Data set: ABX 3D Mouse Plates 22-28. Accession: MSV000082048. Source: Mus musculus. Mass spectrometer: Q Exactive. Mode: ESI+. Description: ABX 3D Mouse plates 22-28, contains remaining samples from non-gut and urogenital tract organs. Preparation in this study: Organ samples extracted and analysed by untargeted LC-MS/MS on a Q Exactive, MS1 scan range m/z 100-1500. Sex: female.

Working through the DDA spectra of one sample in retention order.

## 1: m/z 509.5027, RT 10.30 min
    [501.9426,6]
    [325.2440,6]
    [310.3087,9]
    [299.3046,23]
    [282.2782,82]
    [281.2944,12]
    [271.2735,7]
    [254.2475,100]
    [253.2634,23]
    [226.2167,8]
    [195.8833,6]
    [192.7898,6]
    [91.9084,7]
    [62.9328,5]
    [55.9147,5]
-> Ion C32H65N2O2+, likely [M+H]+ of C32H64N2O2; structure open. Class: Fatty Acyls.
Possible structures for C32H64N2O2 [M+H]+ (probability): N-[2-(tetradecanoylamino)ethyl]hexadecanamide, CCCCCCCCCCCCCCCC(=O)NCCNC(=O)CCCCCCCCCCCCC, p=50%; other, p=50%

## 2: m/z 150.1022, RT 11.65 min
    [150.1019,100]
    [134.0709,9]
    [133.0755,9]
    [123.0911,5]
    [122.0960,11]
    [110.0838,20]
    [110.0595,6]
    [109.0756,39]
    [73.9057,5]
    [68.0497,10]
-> The ion is C8H12N3+.

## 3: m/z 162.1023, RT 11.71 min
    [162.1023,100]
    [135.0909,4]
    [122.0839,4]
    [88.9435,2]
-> Ion C9H12N3+, likely [M+H]+ of C9H11N3; structure open.
Possible structures for C9H11N3 [M+H]+ (probability): 2-[(4,6-dimethyl-2-pyridinyl)amino]acetonitrile, Cc1cc(C)nc(NCC#N)c1, p=33%; 3-(2-isocyanoethyl)-1,4,5,6-tetrahydrocyclopenta[d]pyrazole, [C-]#[N+]CCc1n[nH]c2c1CCC2, p=3%; other, p=64%

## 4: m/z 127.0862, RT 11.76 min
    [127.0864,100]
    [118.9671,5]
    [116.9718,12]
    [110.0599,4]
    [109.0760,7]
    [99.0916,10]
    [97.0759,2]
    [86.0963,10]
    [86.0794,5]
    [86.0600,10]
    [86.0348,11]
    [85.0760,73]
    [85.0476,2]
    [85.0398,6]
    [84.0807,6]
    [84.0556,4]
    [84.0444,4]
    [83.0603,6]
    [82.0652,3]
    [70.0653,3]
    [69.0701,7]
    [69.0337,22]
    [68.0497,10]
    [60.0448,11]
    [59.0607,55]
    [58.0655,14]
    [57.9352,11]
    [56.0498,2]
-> Ion C6H11N2O+, likely [M+H]+ of C6H10N2O; structure open.
Possible structures for C6H10N2O [M+H]+ (probability): 2,4-dimethyl-4,5-dihydro-1H-pyrimidin-6-one, CC1=NC(C)CC(=O)N1, p=45%; 2-methyl-1,4,5,6-tetrahydro-1,3-diazepin-7-one, CC1=NCCCC(=O)N1, p=6%; other, p=49%

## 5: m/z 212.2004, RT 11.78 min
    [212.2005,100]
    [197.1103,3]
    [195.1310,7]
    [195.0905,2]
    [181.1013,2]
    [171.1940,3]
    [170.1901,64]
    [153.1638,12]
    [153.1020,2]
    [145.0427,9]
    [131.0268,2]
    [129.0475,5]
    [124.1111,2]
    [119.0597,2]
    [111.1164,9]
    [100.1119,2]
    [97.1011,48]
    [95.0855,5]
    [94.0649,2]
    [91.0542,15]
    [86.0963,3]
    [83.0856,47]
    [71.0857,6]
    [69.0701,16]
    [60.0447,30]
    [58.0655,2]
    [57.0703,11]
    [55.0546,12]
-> The ion is C13H26NO+.

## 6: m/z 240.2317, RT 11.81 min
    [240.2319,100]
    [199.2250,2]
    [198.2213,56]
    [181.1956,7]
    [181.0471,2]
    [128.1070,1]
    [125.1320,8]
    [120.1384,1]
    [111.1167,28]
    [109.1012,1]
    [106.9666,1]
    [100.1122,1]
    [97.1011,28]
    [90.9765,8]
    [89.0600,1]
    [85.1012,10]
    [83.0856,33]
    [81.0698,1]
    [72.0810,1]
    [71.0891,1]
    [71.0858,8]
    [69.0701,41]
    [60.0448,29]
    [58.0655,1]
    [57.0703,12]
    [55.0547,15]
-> The ion is C15H30NO+.

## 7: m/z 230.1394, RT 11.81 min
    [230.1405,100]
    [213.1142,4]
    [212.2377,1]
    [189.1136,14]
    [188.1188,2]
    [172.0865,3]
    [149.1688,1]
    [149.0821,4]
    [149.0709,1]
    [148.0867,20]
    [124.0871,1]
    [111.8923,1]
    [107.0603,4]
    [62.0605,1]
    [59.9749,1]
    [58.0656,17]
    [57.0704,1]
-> The ion is C12H16N5+. Class: Diazines.

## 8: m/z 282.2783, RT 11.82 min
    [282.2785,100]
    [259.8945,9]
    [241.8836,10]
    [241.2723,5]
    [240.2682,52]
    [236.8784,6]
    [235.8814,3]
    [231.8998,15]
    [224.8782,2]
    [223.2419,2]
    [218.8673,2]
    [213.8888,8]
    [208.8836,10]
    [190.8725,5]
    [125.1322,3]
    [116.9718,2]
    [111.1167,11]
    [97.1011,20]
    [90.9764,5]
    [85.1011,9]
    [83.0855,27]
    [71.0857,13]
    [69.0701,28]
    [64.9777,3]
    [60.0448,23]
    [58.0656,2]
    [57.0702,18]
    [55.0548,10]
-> The ion is C18H36NO+.
Possible structures (probability): N-[(E)-hexadec-2-enyl]acetamide, CCCCCCCCCCCCCC=CCNC(C)=O as [M+H]+, p=44%; N-[(2S,3R)-3-hydroxyhexadecan-2-yl]acetamide, CCCCCCCCCCCCCC(O)C(C)NC(C)=O as [M+H-H2O]+, p=8%; other, p=48%
